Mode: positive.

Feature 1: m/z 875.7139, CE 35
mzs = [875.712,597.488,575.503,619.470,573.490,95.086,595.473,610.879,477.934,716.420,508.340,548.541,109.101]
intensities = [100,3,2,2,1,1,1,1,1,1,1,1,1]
ion = ["precursor","","","C39H64NaO4+","C37H65O4+","C7H11+","","","","","","","C8H13+"]
Interpretation: C55H96NaO6+; most likely C55H96O6 as [M+Na]+. No structure assigned. Class: Glycerolipids. Elutes at 704 s.

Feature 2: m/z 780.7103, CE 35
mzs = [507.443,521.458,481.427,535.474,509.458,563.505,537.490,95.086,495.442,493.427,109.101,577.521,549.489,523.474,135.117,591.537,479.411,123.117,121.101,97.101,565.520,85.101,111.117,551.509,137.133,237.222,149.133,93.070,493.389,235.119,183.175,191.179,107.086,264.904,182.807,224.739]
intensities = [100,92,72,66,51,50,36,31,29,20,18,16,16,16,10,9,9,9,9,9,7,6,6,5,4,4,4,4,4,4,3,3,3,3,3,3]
ion = ["C32H59O4+","C33H61O4+","C30H57O4+","C34H63O4+","C32H61O4+","C36H67O4+","C34H65O4+","C7H11+","C31H59O4+","C31H57O4+","C8H13+","C37H69O4+","C35H65O4+","C33H63O4+","","C38H71O4+ loss of C10H23NO2","C30H55O4+","C9H15+","","C7H13+","C36H69O4+","C6H13+","C8H15+","","C10H17+","C16H29O+","","","","","","","","","",""]
Interpretation: [M+NH4]+ of TG 45:1, C48H90O6 (rule-based lipid annotation). Sum composition; the individual chains are not resolved. Elutes at 706 s.

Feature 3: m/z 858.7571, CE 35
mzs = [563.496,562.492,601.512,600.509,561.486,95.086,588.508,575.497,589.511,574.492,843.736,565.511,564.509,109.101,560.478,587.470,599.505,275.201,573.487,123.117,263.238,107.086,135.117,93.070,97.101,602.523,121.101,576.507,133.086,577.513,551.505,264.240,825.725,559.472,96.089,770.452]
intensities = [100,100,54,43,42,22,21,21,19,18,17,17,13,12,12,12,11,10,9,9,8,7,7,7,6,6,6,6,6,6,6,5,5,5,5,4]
ion = ["","","","","C36H65O4+","C7H11+","","","","","","","","C8H13+","C36H64O4+•","C37H63O5+","C39H67O4+","C18H27O2+","C37H65O4+","C9H15+","C18H31O+","C8H11+","","C7H9+","C7H13+","","","","","","C35H67O4+","","","C36H63O4+","",""]
Interpretation: triacylglycerol; TG 51:4; C54H96O6; [M+NH4]+. Sum composition; the individual chains are not resolved. Elutes at 710 s.

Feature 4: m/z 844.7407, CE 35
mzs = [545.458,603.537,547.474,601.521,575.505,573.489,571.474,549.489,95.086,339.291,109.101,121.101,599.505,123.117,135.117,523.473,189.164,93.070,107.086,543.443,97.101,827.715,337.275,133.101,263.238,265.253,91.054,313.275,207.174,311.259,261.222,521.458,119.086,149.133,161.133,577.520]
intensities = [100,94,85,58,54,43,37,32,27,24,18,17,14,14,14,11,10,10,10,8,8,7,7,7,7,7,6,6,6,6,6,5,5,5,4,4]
ion = ["C35H61O4+","C39H71O4+","C35H63O4+","C39H69O4+","C37H67O4+","C37H65O4+","C37H63O4+","C35H65O4+","C7H11+","C21H39O3+","C8H13+","","C39H67O4+","C9H15+","","C33H63O4+","C14H21+","C7H9+","C8H11+","C35H59O4+","C7H13+","C53H95O6+ loss of NH3","C21H37O3+","C10H13+","C18H31O+","C18H33O+","C7H7+","C19H37O3+","C14H23O+","C19H35O3+","C18H29O+","C33H61O4+","C9H11+","C11H17+","C12H17+","C37H69O4+"]
Interpretation: Lipid: TG 50:4 (C53H94O6, [M+NH4]+). Elutes at 707 s.

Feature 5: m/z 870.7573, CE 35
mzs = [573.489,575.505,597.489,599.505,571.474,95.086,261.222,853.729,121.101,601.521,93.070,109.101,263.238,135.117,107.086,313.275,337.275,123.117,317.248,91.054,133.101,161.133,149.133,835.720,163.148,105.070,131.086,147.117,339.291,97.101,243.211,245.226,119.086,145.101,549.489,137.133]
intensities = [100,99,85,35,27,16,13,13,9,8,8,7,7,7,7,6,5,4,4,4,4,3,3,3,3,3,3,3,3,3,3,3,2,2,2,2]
ion = ["C37H65O4+","C37H67O4+","C39H65O4+","C39H67O4+","C37H63O4+","C7H11+","C18H29O+","C55H97O6+ loss of NH3","","C39H69O4+","C7H9+","C8H13+","C18H31O+","","C8H11+","C19H37O3+","C21H37O3+","C9H15+","C21H33O2+","","","","","","","","","","","","","","","","",""]
Interpretation: [M+NH4]+ of TG 52:5, C55H96O6 (rule-based lipid annotation). Elutes at 703 s.

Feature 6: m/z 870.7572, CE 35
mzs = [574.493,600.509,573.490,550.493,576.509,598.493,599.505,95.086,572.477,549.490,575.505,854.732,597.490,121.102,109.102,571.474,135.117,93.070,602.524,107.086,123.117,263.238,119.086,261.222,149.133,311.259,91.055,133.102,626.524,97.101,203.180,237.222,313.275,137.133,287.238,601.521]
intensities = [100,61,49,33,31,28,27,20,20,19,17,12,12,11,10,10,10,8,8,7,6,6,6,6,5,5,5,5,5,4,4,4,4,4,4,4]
ion = ["","","C37H65O4+","","","","C39H67O4+","C7H11+","","C35H65O4+","C37H67O4+","","C39H65O4+","","C8H13+","C37H63O4+","","C7H9+","","C8H11+","C9H15+","C18H31O+","C9H11+","C18H29O+","C11H17+","C19H35O3+","C7H7+","C10H13+","","C7H13+","C15H23+","","","","",""]
Interpretation: [M+NH4]+ of TG 52:5, C55H96O6 (rule-based lipid annotation). Elutes at 709 s.

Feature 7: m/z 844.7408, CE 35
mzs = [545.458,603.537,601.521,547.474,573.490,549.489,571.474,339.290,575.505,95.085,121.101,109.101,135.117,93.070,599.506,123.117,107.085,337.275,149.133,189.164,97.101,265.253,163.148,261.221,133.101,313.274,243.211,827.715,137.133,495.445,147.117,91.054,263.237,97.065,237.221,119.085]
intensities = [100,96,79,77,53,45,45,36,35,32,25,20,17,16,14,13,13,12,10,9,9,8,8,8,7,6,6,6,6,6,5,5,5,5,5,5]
ion = ["C35H61O4+","C39H71O4+","C39H69O4+","C35H63O4+","C37H65O4+","C35H65O4+","C37H63O4+","C21H39O3+","C37H67O4+","C7H11+","","C8H13+","","C7H9+","C39H67O4+","C9H15+","C8H11+","C21H37O3+","C11H17+","C14H21+","C7H13+","C18H33O+","C12H19+","C18H29O+","C10H13+","C19H37O3+","C18H27+","C53H95O6+ loss of NH3","C10H17+","","C11H15+","C7H7+","C18H31O+","C6H9O+","C16H29O+","C9H11+"]
Interpretation: triacylglycerol; TG 50:4; C53H94O6; [M+NH4]+. Elutes at 704 s.

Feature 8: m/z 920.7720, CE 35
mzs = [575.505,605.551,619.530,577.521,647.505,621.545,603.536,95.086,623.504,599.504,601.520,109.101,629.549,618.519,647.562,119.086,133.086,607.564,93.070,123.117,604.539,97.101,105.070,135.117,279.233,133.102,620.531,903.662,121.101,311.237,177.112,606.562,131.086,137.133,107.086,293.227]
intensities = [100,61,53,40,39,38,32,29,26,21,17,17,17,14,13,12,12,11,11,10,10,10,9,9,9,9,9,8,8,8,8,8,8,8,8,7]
ion = ["C37H67O4+","C39H73O4+","C39H71O5+","C37H69O4+","C43H67O4+","C39H73O5+","C39H71O4+","C7H11+","C41H67O4+","C39H67O4+","C39H69O4+","C8H13+","C41H73O4+","","C41H75O5+","C9H11+","","","C7H9+","C9H15+","","C7H13+","C8H9+","","C18H31O2+","C10H13+","","","","C22H31O+","","C42H72NO+","C10H11+","C10H17+","C8H11+","C22H29+"]
Interpretation: C59H102NO6+; most likely C59H98O6 as [M+NH4]+. No structure assigned. Class: Glycerolipids. Elutes at 706 s.

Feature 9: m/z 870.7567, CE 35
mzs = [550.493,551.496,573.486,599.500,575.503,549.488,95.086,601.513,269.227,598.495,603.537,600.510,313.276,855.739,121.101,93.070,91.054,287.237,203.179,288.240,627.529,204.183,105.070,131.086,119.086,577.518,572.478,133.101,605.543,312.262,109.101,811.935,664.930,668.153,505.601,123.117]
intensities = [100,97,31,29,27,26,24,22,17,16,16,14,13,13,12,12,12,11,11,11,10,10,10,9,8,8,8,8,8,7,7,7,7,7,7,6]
ion = ["","","C37H65O4+","","C37H67O4+","C35H65O4+","C7H11+","","C20H29+","C39H66O4+•","C39H71O4+","C39H68O4+•","C22H35N+•","","","C7H9+","C7H7+","C20H31O+","C15H23+","","","","C8H9+","C10H11+","C9H11+","C37H69O4+","","C10H13+","","","C8H13+","","","","","C9H15+"]
Interpretation: Level 3: TG 52:5 | C55H96O6 | [M+NH4]+. Sum composition; the individual chains are not resolved. Elutes at 712 s.

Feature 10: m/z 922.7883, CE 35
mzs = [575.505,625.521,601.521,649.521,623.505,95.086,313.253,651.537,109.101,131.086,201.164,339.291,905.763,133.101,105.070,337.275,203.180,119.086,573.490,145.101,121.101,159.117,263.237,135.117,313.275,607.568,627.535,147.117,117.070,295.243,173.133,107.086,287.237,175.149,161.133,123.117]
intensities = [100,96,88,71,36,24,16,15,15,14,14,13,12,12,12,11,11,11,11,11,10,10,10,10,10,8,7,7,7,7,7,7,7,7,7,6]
ion = ["C37H67O4+","C41H69O4+","C39H69O4+","C43H69O4+","C41H67O4+","C7H11+","C22H33O+","C43H71O4+","C8H13+","C10H11+","C15H21+","C21H39O3+","C59H101O6+ loss of NH3","C10H13+","C8H9+","C21H37O3+","C15H23+","C9H11+","C37H65O4+","C11H13+","","C12H15+","C18H31O+","","C19H37O3+","C39H75O4+","C41H71O4+","C11H15+","C9H9+","C22H31+","C13H17+","C8H11+","C20H31O+","C13H19+","C12H17+","C9H15+"]
Interpretation: [M+NH4]+ of TG 56:7, C59H100O6 (rule-based lipid annotation). Elutes at 711 s.

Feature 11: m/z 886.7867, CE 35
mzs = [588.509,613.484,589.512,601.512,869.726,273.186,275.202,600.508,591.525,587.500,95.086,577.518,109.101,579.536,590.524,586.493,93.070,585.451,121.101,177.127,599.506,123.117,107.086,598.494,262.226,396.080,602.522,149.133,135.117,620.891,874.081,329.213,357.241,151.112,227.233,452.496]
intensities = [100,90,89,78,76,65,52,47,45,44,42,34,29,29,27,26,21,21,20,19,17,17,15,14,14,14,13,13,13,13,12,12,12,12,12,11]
ion = ["C38H68O4+•","","","","","C18H25O2+","C18H27O2+","","","","C7H11+","C37H69O4+","C8H13+","C37H71O4+","","","C7H9+","","","C12H17O+","C39H67O4+","C9H15+","C8H11+","C39H66O4+•","","","","C11H17+","","","","C24H27N+•","C23H33O3+","C10H15O+","",""]
Interpretation: Lipid: TG 53:4 (C56H100O6, [M+NH4]+). Only the total of carbons and double bonds is known. Elutes at 713 s.

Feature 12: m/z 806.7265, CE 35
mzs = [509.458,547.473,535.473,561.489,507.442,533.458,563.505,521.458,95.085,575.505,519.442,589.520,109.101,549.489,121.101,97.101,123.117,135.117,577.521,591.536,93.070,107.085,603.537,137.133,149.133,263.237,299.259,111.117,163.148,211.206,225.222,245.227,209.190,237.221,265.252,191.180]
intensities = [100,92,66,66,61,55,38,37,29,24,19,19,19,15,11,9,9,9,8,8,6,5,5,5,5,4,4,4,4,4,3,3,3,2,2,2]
ion = ["C32H61O4+","C35H63O4+","C34H63O4+","C36H65O4+","C32H59O4+","C34H61O4+","C36H67O4+","C33H61O4+","C7H11+","C37H67O4+","C33H59O4+","C38H69O4+","C8H13+","C35H65O4+","","C7H13+","C9H15+","","C37H69O4+","C38H71O4+","C7H9+","C8H11+","C39H71O4+","C10H17+","C11H17+","C18H31O+","C18H35O3+","","","","","","","","",""]
Interpretation: Level 3: TG 47:2 | C50H92O6 | [M+NH4]+. Elutes at 706 s.

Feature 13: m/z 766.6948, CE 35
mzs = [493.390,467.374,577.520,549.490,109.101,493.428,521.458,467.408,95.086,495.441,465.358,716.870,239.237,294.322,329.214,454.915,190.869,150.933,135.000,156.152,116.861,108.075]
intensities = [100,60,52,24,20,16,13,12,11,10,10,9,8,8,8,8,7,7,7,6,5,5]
ion = ["","C28H51O5+","C37H69O4+ loss of C10H23NO2","C35H65O4+","C8H13+","C31H57O4+","C33H61O4+","","C7H11+","C31H59O4+","","","C16H31O+","","","","","","","","",""]
Interpretation: Lipid: TG 44:1 (C47H88O6, [M+NH4]+). Only the total of carbons and double bonds is known. Elutes at 708 s.

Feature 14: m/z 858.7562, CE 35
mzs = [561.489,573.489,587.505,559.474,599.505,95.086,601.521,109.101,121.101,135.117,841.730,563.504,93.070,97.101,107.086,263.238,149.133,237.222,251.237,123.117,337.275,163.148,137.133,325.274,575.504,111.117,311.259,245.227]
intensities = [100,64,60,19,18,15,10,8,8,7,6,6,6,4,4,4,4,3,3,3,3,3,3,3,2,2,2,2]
ion = ["C36H65O4+","C37H65O4+","C38H67O4+","C36H63O4+","C39H67O4+","C7H11+","C39H69O4+","C8H13+","","","C54H97O6+ loss of NH3","C36H67O4+","C7H9+","C7H13+","C8H11+","C18H31O+","","","","","","","","","","","",""]
Interpretation: Lipid: TG 51:4 (C54H96O6, [M+NH4]+). Elutes at 704 s.

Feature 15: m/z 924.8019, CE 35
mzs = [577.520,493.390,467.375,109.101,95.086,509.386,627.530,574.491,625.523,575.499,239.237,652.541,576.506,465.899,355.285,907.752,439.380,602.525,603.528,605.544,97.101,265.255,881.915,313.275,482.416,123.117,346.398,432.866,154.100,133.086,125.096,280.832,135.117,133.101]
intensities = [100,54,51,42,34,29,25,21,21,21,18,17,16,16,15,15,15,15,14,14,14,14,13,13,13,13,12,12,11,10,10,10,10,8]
ion = ["C37H69O4+","C30H53O5+","C28H51O5+","C8H13+","C7H11+","C30H53O6+","","","","","C16H31O+","C43H72O4+•","","","C21H39O4+","","C27H51O4+","C39H70O4+•","","","C7H13+","","","C19H37O3+","","C9H15+","","","","","C8H13O+","","","C10H13+"]
Interpretation: C59H106NO6+; most likely C59H102O6 as [M+NH4]+. No structure assigned. Elutes at 709 s.

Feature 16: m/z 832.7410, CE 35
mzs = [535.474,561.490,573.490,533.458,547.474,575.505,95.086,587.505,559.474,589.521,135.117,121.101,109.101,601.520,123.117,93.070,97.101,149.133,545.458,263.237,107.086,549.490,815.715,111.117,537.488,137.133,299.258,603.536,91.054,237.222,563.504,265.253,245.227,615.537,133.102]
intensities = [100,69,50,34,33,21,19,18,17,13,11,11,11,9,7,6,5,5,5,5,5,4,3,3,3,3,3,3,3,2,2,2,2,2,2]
ion = ["C34H63O4+","C36H65O4+","C37H65O4+","C34H61O4+","C35H63O4+","C37H67O4+","C7H11+","C38H67O4+","C36H63O4+","C38H69O4+","","","C8H13+","C39H69O4+","C9H15+","C7H9+","C7H13+","C11H17+","C35H61O4+","C18H31O+","C8H11+","","","","","","","","","","","","","",""]
Interpretation: Level 3: TG 49:3 | C52H94O6 | [M+NH4]+. Only the total of carbons and double bonds is known. Elutes at 708 s.

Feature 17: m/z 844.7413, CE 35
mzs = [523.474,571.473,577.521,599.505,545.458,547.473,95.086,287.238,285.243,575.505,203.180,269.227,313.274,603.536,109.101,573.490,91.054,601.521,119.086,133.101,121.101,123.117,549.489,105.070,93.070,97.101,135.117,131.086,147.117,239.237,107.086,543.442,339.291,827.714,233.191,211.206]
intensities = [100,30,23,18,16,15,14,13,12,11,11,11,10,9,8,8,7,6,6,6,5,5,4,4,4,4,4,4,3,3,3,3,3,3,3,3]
ion = ["C33H63O4+","C37H63O4+","C37H69O4+","C39H67O4+","C35H61O4+","C35H63O4+","C7H11+","C20H31O+","C17H33O3+","C37H67O4+","C15H23+","C20H29+","C19H37O3+","C39H71O4+","C8H13+","C37H65O4+","C7H7+","C39H69O4+","C9H11+","C10H13+","","C9H15+","C35H65O4+","C8H9+","C7H9+","","","","","","","","","","",""]
Interpretation: [M+NH4]+ of TG 50:4, C53H94O6 (rule-based lipid annotation). Elutes at 711 s.

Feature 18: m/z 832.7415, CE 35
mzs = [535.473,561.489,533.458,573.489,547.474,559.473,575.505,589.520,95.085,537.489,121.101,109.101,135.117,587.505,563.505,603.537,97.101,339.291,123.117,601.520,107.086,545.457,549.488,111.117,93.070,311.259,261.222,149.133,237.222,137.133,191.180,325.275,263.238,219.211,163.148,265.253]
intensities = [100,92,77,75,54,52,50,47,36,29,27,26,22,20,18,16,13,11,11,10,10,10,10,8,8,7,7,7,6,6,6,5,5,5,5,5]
ion = ["C34H63O4+","C36H65O4+","C34H61O4+","C37H65O4+","C35H63O4+","C36H63O4+","C37H67O4+","C38H69O4+","C7H11+","C34H65O4+","","C8H13+","","C38H67O4+","C36H67O4+","C39H71O4+","C7H13+","C21H39O3+","C9H15+","C39H69O4+","C8H11+","C35H61O4+","C35H65O4+","C8H15+","C7H9+","C19H35O3+","C18H29O+","C11H17+","C16H29O+","C10H17+","C14H23+","C20H37O3+","C18H31O+","C16H27+","C12H19+","C18H33O+"]
Interpretation: Lipid: TG 49:3 (C52H94O6, [M+NH4]+). Elutes at 711 s.

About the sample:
Organism: Homo sapiens
Mass spectrometer: Obitrap ID-X Tribrid
Time: 2-10 days (fresh, pre-placement)
Decomposition stage: Fresh
Clinical group: deceased body donor
Material: tibial bone
Method: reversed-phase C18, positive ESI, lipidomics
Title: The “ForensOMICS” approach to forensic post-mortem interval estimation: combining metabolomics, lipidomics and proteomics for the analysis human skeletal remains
